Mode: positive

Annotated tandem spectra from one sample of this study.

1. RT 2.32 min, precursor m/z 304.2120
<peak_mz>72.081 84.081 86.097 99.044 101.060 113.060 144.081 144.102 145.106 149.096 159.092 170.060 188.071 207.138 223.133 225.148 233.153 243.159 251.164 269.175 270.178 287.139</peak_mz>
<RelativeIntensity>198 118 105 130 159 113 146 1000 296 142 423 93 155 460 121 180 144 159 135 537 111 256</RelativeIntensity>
<ann>"" "" "" "C5H7O2+" "C5H9O2+" "C6H9O2+" "" "" "" "C10H13O+" "" "" "" "C13H19O2+" "C13H19O3+" "C13H21O3+" "C15H21O2+" "C13H23O4+" "C15H23O3+" "C15H25O4+" "" ""</ann>
The ion is C15H30NO5+. (p = 0.93)

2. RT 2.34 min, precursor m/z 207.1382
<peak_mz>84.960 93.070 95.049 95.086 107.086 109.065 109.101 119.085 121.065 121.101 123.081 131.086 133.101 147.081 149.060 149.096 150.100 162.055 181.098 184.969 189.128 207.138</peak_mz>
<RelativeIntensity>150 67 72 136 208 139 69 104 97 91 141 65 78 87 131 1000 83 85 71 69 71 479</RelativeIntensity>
<ann>"" "C7H9+" "C6H7O+" "C7H11+" "C8H11+" "C7H9O+" "C8H13+" "C9H11+" "C8H9O+" "C9H13+" "C8H11O+" "C10H11+" "C10H13+" "C10H11O+" "C9H9O2+" "C10H13O+" "" "" "" "" "C13H17O+" "C13H19O2+ precursor"</ann>
The ion is C13H19O2+. (p = 1.00)

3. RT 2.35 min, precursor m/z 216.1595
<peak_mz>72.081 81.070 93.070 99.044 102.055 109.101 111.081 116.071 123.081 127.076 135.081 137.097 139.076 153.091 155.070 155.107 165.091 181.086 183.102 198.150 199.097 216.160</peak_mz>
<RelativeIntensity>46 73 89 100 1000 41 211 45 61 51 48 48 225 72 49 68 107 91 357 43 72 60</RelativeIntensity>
<ann>"C4H10N+" "C6H9+" "C7H9+" "C5H7O2+" "C4H8NO2+" "C8H13+" "C7H11O+" "C5H10NO2+" "C8H11O+" "C7H11O2+" "C9H11O+" "C9H13O+" "C8H11O2+" "C9H13O2+" "" "C9H15O2+" "" "" "" "C11H20NO2+" "" "C11H22NO3+ precursor"</ann>
Ion C11H22NO3+, likely [M+H]+ of C11H21NO3; structure open. (p = 0.74)
